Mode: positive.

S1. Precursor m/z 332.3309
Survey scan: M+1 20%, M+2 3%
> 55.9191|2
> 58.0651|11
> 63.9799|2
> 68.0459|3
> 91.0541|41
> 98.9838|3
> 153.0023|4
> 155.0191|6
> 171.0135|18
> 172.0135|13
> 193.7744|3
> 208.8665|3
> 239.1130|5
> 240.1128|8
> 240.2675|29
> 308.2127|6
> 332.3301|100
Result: [M]+ of C23H42N: Benzyl-dimethyl-tetradecylammonium, CCCCCCCCCCCCCC[N+](C)(C)Cc1ccccc1, or an isomer much like it. Class: Benzene and substituted derivatives. Elutes at 901 s.
Peak formulas, by exact mass: m/z 58.0651 C3H8N+; m/z 91.0541 C7H7+; m/z 240.2675 C16H34N+ loss of C7H8; m/z 332.3301 precursor
Structure candidates for C23H42N [M]+, most likely first: Benzyl-dimethyl-tetradecylammonium, CCCCCCCCCCCCCC[N+](C)(C)Cc1ccccc1 (0.48); not listed (0.52)

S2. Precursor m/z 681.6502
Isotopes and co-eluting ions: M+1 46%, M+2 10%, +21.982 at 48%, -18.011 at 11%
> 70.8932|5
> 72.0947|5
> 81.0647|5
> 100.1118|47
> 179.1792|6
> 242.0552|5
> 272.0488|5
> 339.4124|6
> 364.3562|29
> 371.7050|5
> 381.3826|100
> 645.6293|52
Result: Likely formula C42H84N2O4 ([M+H]+, ion C42H85N2O4+). Class: Fatty Acyls. Elutes at 903 s.
Peak formulas, by exact mass: m/z 100.1118 C6H14N+; m/z 179.1792 C13H23+; m/z 364.3562 C24H46NO+; m/z 381.3826 C24H49N2O+; m/z 645.6293 C42H81N2O2+ loss of 2 H2O
Structure candidates for C42H84N2O4 [M+H]+, most likely first: CCCCCCC(O)CCCCCCCCCCC(=O)NCCCCCCNC(=O)CCCCCCCCCCC(O)CCCCCC (0.30); not listed (0.70)

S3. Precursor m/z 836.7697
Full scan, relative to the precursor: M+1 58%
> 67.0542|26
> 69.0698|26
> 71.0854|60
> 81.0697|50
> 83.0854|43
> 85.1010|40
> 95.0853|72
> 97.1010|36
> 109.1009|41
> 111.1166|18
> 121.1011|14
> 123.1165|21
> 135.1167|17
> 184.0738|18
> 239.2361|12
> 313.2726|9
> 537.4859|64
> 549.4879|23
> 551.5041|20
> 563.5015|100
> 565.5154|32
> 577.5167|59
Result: Level 3: TG 49:1 | C52H98O6 | [M+NH4]+. Sum composition; the individual chains are not resolved. Elutes at 883 s.
Peak formulas, by exact mass: m/z 67.0542 C5H7+; m/z 69.0698 C5H9+; m/z 71.0854 C5H11+; m/z 81.0697 C6H9+; m/z 83.0854 C6H11+; m/z 85.1010 C6H13+; m/z 95.0853 C7H11+; m/z 97.1010 C7H13+; m/z 109.1009 C8H13+; m/z 111.1166 C8H15+; m/z 121.1011 C9H13+; m/z 123.1165 C9H15+; m/z 135.1167 C10H15+; m/z 239.2361 C16H31O+; m/z 313.2726 C19H37O3+; m/z 537.4859 C34H65O4+; m/z 549.4879 C35H65O4+; m/z 551.5041 C35H67O4+; m/z 563.5015 C36H67O4+; m/z 565.5154 C36H69O4+; m/z 577.5167 C37H69O4+

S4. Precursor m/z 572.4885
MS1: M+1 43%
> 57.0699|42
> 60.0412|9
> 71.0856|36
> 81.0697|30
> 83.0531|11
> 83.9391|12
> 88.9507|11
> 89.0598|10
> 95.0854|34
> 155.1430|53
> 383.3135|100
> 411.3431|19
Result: [M+NH4]+ of TG 30:0, C33H62O6 (rule-based lipid annotation). Sum composition; the individual chains are not resolved. Elutes at 901 s.
Peak formulas, by exact mass: m/z 57.0699 C4H9+; m/z 71.0856 C5H11+; m/z 81.0697 C6H9+; m/z 95.0854 C7H11+; m/z 155.1430 C10H19O+; m/z 383.3135 C23H43O4+

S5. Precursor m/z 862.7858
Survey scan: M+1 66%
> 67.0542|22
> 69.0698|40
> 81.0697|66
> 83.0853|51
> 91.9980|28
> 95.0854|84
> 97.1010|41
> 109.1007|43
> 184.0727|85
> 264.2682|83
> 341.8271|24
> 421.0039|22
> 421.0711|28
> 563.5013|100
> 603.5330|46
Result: The ion is best explained as C54H104NO6+. Elutes at 894 s.
Peak formulas, by exact mass: m/z 67.0542 C5H7+; m/z 69.0698 C5H9+; m/z 81.0697 C6H9+; m/z 83.0853 C6H11+; m/z 91.9980 CH2NO4+; m/z 95.0854 C7H11+; m/z 97.1010 C7H13+; m/z 109.1007 C8H13+; m/z 184.0727 C9H12O4+•; m/z 264.2682 C18H34N+; m/z 563.5013 C36H67O4+; m/z 603.5330 C39H71O4+

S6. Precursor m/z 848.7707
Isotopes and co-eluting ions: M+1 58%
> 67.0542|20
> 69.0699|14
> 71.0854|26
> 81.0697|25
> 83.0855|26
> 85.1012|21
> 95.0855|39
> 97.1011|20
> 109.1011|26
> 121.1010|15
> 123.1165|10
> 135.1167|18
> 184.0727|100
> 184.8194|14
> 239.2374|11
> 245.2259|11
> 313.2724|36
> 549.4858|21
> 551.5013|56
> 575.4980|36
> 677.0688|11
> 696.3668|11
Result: triacylglycerol; TG 50:2; C53H98O6; [M+NH4]+. Elutes at 891 s.
Peak formulas, by exact mass: m/z 67.0542 C5H7+; m/z 69.0699 C5H9+; m/z 71.0854 C5H11+; m/z 81.0697 C6H9+; m/z 83.0855 C6H11+; m/z 85.1012 C6H13+; m/z 95.0855 C7H11+; m/z 97.1011 C7H13+; m/z 109.1011 C8H13+; m/z 121.1010 C9H13+; m/z 123.1165 C9H15+; m/z 135.1167 C10H15+; m/z 239.2374 C16H31O+; m/z 245.2259 C18H29+; m/z 313.2724 C19H37O3+; m/z 549.4858 C35H65O4+; m/z 551.5013 C35H67O4+

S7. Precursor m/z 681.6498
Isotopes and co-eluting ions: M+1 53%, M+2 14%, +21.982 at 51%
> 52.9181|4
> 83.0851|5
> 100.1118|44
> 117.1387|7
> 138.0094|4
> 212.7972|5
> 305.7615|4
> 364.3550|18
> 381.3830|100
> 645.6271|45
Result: Likely formula C42H84N2O4 ([M+H]+, ion C42H85N2O4+). Class: Fatty Acyls. Elutes at 889 s.
Peak formulas, by exact mass: m/z 83.0851 C6H11+; m/z 100.1118 C6H14N+; m/z 117.1387 C6H17N2+; m/z 364.3550 C24H46NO+; m/z 381.3830 C24H49N2O+; m/z 645.6271 C42H81N2O2+ loss of 2 H2O
Structure candidates for C42H84N2O4 [M+H]+, most likely first: CCCCCCC(O)CCCCCCCCCCC(=O)NCCCCCCNC(=O)CCCCCCCCCCC(O)CCCCCC (0.30); not listed (0.70)

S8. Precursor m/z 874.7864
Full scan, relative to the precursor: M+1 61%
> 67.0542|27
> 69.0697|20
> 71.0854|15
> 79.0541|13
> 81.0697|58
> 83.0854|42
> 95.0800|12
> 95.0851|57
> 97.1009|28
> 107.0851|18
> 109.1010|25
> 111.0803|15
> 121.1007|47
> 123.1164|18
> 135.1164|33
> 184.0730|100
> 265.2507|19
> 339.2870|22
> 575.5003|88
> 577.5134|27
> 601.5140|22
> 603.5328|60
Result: triacylglycerol; TG 52:3; C55H100O6; [M+NH4]+. Elutes at 900 s.
Peak formulas, by exact mass: m/z 67.0542 C5H7+; m/z 69.0697 C5H9+; m/z 71.0854 C5H11+; m/z 79.0541 C6H7+; m/z 81.0697 C6H9+; m/z 83.0854 C6H11+; m/z 95.0851 C7H11+; m/z 97.1009 C7H13+; m/z 107.0851 C8H11+; m/z 109.1010 C8H13+; m/z 111.0803 C7H11O+; m/z 121.1007 C9H13+; m/z 123.1164 C9H15+; m/z 135.1164 C10H15+; m/z 575.5003 C37H67O4+; m/z 603.5328 C39H71O4+

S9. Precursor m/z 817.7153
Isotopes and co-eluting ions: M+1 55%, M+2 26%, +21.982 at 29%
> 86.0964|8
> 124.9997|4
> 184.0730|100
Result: Lipid: SM 42:0;O2 (C47H97N2O6P, [M+H]+). Elutes at 895 s.
Peak formulas, by exact mass: m/z 86.0964 C5H12N+; m/z 184.0730 C5H15NO4P+

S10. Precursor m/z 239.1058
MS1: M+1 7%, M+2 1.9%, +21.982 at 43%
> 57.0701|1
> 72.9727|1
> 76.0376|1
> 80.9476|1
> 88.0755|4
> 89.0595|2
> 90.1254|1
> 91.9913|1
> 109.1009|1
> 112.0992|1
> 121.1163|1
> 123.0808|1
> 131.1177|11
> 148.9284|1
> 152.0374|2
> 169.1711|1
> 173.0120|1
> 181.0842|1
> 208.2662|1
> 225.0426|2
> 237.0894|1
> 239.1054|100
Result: C8H18N2O4S, seen as [M+H]+; assigned to 4-(2-Hydroxyethyl)-1-piperazineethanesulfonic acid, O=S(=O)(O)CCN1CCN(CCO)CC1. Class: Diazinanes. Elutes at 898 s.
Peak formulas, by exact mass: m/z 57.0701 C4H9+; m/z 88.0755 C4H10NO+; m/z 89.0595 C4H9O2+; m/z 109.1009 C8H13+; m/z 123.0808 C8H11O+; m/z 131.1177 C6H15N2O+; m/z 152.0374 C4H10NO3S+ loss of C4H9NO; m/z 239.1054 precursor
Structure candidates for C8H18N2O4S [M+H]+, most likely first: 4-(2-Hydroxyethyl)-1-piperazineethanesulfonic acid, O=S(=O)(O)CCN1CCN(CCO)CC1 (0.94); not listed (0.06)

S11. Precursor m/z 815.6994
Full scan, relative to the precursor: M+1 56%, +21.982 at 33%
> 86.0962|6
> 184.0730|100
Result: sphingomyelin; SM 42:1;O2; C47H95N2O6P; [M+H]+. Elutes at 881 s.
Peak formulas, by exact mass: m/z 86.0962 C5H12N+; m/z 184.0730 C5H15NO4P+

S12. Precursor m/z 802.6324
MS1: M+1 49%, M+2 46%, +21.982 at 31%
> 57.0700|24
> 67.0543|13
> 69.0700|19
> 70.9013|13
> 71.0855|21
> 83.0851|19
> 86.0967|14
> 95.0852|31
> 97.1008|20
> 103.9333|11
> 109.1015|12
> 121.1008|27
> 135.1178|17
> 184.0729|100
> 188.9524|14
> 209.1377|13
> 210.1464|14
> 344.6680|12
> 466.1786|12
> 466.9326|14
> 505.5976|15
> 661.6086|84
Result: The ion is C45H89NO8P+. Class: Glycerophospholipids. Elutes at 883 s.
Peak formulas, by exact mass: m/z 57.0700 C4H9+; m/z 67.0543 C5H7+; m/z 69.0700 C5H9+; m/z 71.0855 C5H11+; m/z 83.0851 C6H11+; m/z 86.0967 C5H12N+; m/z 95.0852 C7H11+; m/z 97.1008 C7H13+; m/z 109.1015 C8H13+; m/z 121.1008 C9H13+; m/z 184.0729 C5H15NO4P+; m/z 209.1377 C9H21O5+; m/z 661.6086 C43H81O4+

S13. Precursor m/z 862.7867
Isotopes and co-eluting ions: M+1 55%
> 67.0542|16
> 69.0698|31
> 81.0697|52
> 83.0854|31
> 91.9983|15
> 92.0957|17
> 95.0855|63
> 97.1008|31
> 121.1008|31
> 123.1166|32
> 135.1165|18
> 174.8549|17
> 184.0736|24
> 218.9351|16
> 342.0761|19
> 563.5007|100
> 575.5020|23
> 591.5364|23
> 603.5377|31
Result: [M+NH4]+ of TG 51:2, C54H100O6 (rule-based lipid annotation). Elutes at 901 s.
Peak formulas, by exact mass: m/z 67.0542 C5H7+; m/z 69.0698 C5H9+; m/z 81.0697 C6H9+; m/z 83.0854 C6H11+; m/z 91.9983 CH2NO4+; m/z 95.0855 C7H11+; m/z 97.1008 C7H13+; m/z 121.1008 C9H13+; m/z 123.1166 C9H15+; m/z 135.1165 C10H15+; m/z 563.5007 C36H67O4+; m/z 575.5020 C37H67O4+

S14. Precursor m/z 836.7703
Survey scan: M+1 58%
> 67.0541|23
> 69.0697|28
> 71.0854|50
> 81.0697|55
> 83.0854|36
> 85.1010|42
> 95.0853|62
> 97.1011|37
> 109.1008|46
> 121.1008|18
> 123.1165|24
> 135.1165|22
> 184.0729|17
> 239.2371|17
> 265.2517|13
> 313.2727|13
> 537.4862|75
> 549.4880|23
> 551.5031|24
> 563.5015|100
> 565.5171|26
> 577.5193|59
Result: [M+NH4]+ of TG 49:1, C52H98O6 (rule-based lipid annotation). Elutes at 897 s.
Peak formulas, by exact mass: m/z 67.0541 C5H7+; m/z 69.0697 C5H9+; m/z 71.0854 C5H11+; m/z 81.0697 C6H9+; m/z 83.0854 C6H11+; m/z 85.1010 C6H13+; m/z 95.0853 C7H11+; m/z 97.1011 C7H13+; m/z 109.1008 C8H13+; m/z 121.1008 C9H13+; m/z 123.1165 C9H15+; m/z 135.1165 C10H15+; m/z 239.2371 C16H31O+; m/z 265.2517 C18H33O+; m/z 313.2727 C19H37O3+; m/z 537.4862 C34H65O4+; m/z 549.4880 C35H65O4+; m/z 551.5031 C35H67O4+; m/z 563.5015 C36H67O4+; m/z 565.5171 C36H69O4+; m/z 577.5193 C37H69O4+

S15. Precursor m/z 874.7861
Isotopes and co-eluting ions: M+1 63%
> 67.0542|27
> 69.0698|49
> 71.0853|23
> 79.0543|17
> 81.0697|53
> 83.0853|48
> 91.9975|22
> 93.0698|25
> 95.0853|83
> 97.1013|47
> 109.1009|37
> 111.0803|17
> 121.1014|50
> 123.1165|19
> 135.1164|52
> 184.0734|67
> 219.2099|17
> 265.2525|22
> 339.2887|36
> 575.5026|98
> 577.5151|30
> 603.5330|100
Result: Level 4: C55H104NO6+. Elutes at 907 s.
Peak formulas, by exact mass: m/z 67.0542 C5H7+; m/z 69.0698 C5H9+; m/z 71.0853 C5H11+; m/z 79.0543 C6H7+; m/z 81.0697 C6H9+; m/z 83.0853 C6H11+; m/z 91.9975 CH2NO4+; m/z 93.0698 C7H9+; m/z 95.0853 C7H11+; m/z 97.1013 C7H13+; m/z 109.1009 C8H13+; m/z 111.0803 C7H11O+; m/z 121.1014 C9H13+; m/z 123.1165 C9H15+; m/z 135.1164 C10H15+; m/z 184.0734 C9H12O4+•; m/z 219.2099 C16H27+; m/z 265.2525 C18H33O+; m/z 339.2887 C21H39O3+; m/z 575.5026 C37H67O4+; m/z 603.5330 C39H71O4+

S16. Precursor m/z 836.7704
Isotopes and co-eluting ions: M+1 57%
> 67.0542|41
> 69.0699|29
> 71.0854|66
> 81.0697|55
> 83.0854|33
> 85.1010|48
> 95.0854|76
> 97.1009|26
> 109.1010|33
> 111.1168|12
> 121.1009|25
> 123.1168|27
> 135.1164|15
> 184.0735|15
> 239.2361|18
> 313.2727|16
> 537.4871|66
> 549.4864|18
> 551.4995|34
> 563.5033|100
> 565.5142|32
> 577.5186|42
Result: Lipid: TG 49:1 (C52H98O6, [M+NH4]+). Elutes at 904 s.
Peak formulas, by exact mass: m/z 67.0542 C5H7+; m/z 69.0699 C5H9+; m/z 71.0854 C5H11+; m/z 81.0697 C6H9+; m/z 83.0854 C6H11+; m/z 85.1010 C6H13+; m/z 95.0854 C7H11+; m/z 97.1009 C7H13+; m/z 109.1010 C8H13+; m/z 111.1168 C8H15+; m/z 121.1009 C9H13+; m/z 123.1168 C9H15+; m/z 135.1164 C10H15+; m/z 239.2361 C16H31O+; m/z 313.2727 C19H37O3+; m/z 537.4871 C34H65O4+; m/z 549.4864 C35H65O4+; m/z 563.5033 C36H67O4+; m/z 577.5186 C37H69O4+

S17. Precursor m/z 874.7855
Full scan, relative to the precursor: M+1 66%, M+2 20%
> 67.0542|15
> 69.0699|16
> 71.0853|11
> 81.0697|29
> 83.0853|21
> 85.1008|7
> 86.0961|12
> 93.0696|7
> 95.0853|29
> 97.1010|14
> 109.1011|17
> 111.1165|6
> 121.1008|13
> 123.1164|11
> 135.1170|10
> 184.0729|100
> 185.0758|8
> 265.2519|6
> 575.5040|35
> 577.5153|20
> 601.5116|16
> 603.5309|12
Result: Formula only (level 4): ion C55H104NO6+; adduct uncertain. Elutes at 893 s.
Peak formulas, by exact mass: m/z 67.0542 C5H7+; m/z 69.0699 C5H9+; m/z 71.0853 C5H11+; m/z 81.0697 C6H9+; m/z 83.0853 C6H11+; m/z 85.1008 C6H13+; m/z 86.0961 C5H12N+; m/z 93.0696 C7H9+; m/z 95.0853 C7H11+; m/z 97.1010 C7H13+; m/z 109.1011 C8H13+; m/z 111.1165 C8H15+; m/z 121.1008 C9H13+; m/z 123.1164 C9H15+; m/z 135.1170 C10H15+; m/z 184.0729 C9H12O4+•; m/z 265.2519 C18H33O+; m/z 575.5040 C37H67O4+; m/z 577.5153 C37H69O4+; m/z 603.5309 C39H71O4+

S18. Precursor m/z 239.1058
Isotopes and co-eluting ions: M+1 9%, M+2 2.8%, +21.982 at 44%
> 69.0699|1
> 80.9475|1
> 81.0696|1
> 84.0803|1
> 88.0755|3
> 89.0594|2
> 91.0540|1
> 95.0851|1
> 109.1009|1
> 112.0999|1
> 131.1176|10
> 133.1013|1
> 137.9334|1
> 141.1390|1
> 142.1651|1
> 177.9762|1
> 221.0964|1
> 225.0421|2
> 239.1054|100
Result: C8H18N2O4S, seen as [M+H]+; assigned to 4-(2-Hydroxyethyl)-1-piperazineethanesulfonic acid, O=S(=O)(O)CCN1CCN(CCO)CC1. Class: Diazinanes. Elutes at 905 s.
Peak formulas, by exact mass: m/z 69.0699 C5H9+; m/z 81.0696 C6H9+; m/z 84.0803 C5H10N+; m/z 88.0755 C4H10NO+; m/z 89.0594 C4H9O2+; m/z 91.0540 C7H7+; m/z 95.0851 C7H11+; m/z 109.1009 C8H13+; m/z 131.1176 C6H15N2O+; m/z 141.1390 C8H17N2+ loss of H2O4S; m/z 239.1054 precursor
Structure candidates for C8H18N2O4S [M+H]+, most likely first: 4-(2-Hydroxyethyl)-1-piperazineethanesulfonic acid, O=S(=O)(O)CCN1CCN(CCO)CC1 (0.93); not listed (0.07)

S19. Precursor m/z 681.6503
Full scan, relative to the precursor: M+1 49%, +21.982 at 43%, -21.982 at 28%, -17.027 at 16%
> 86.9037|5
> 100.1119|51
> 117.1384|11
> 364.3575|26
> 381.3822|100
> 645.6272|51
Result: The ion is C42H85N2O4+. Class: Fatty Acyls. Elutes at 896 s.
Peak formulas, by exact mass: m/z 100.1119 C6H14N+; m/z 117.1384 C6H17N2+; m/z 364.3575 C24H46NO+; m/z 381.3822 C24H49N2O+; m/z 645.6272 C42H81N2O2+ loss of 2 H2O

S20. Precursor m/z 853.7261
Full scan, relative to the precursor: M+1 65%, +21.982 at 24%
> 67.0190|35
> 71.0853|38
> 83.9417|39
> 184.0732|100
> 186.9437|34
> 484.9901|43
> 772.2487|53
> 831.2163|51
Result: Unknown. Elutes at 903 s.

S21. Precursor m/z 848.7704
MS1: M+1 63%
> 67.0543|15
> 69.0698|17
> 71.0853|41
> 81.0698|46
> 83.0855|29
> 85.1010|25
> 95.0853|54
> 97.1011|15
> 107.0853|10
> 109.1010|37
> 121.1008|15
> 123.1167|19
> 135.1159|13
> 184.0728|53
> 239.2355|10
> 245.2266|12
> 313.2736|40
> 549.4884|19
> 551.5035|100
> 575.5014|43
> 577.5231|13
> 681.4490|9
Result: [M+NH4]+ of TG 50:2, C53H98O6 (rule-based lipid annotation). Elutes at 898 s.
Peak formulas, by exact mass: m/z 67.0543 C5H7+; m/z 69.0698 C5H9+; m/z 71.0853 C5H11+; m/z 81.0698 C6H9+; m/z 83.0855 C6H11+; m/z 85.1010 C6H13+; m/z 95.0853 C7H11+; m/z 97.1011 C7H13+; m/z 107.0853 C8H11+; m/z 109.1010 C8H13+; m/z 121.1008 C9H13+; m/z 123.1167 C9H15+; m/z 135.1159 C10H15+; m/z 239.2355 C16H31O+; m/z 245.2266 C18H29+; m/z 313.2736 C19H37O3+; m/z 549.4884 C35H65O4+; m/z 551.5035 C35H67O4+; m/z 575.5014 C37H67O4+

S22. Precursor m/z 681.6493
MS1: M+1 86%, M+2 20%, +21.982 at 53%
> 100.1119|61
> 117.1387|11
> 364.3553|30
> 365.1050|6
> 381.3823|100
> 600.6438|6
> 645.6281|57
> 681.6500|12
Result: The ion is C42H85N2O4+. Class: Fatty Acyls. Elutes at 882 s.
Peak formulas, by exact mass: m/z 100.1119 C6H14N+; m/z 117.1387 C6H17N2+; m/z 364.3553 C24H46NO+; m/z 381.3823 C24H49N2O+; m/z 645.6281 C42H81N2O2+ loss of 2 H2O; m/z 681.6500 precursor

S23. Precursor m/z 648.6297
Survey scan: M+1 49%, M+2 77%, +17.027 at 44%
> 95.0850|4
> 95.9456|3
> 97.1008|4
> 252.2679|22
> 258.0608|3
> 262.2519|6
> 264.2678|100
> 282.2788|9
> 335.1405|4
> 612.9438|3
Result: Fragments are those of a ceramide. Mass fits Cer 18:1;O2/24:1, C42H81NO3, as [M+H]+. Elutes at 892 s.
Peak formulas, by exact mass: m/z 252.2679 C17H34N+; m/z 262.2519 C18H32N+; m/z 264.2678 C18H34N+; m/z 282.2788 C18H36NO+

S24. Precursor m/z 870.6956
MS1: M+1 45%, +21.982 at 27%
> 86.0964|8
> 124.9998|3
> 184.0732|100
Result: [M+H]+ of PC 42:2, C50H96NO8P (rule-based lipid annotation). Elutes at 892 s.
Peak formulas, by exact mass: m/z 86.0964 C5H12N+; m/z 184.0732 C5H15NO4P+

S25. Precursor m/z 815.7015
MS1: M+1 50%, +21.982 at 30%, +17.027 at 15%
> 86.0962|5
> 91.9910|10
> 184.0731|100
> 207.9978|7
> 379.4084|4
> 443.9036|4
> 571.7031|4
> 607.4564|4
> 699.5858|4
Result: Fragments are those of a sphingomyelin. Mass fits SM 42:1;O2, C47H95N2O6P, as [M+H]+. Elutes at 902 s.
Peak formulas, by exact mass: m/z 86.0962 C5H12N+; m/z 184.0731 C5H15NO4P+

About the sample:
Organism: Homo sapiens
Instrument: Thermo Q Exactive Orbitrap
Run details: genotype: wild type; method: reversed phase C18, positive mode; material: lung cancer cells; time: 24 hours; strain: A549; treatment: 10pc FBS and [U-13C6] glucose
Data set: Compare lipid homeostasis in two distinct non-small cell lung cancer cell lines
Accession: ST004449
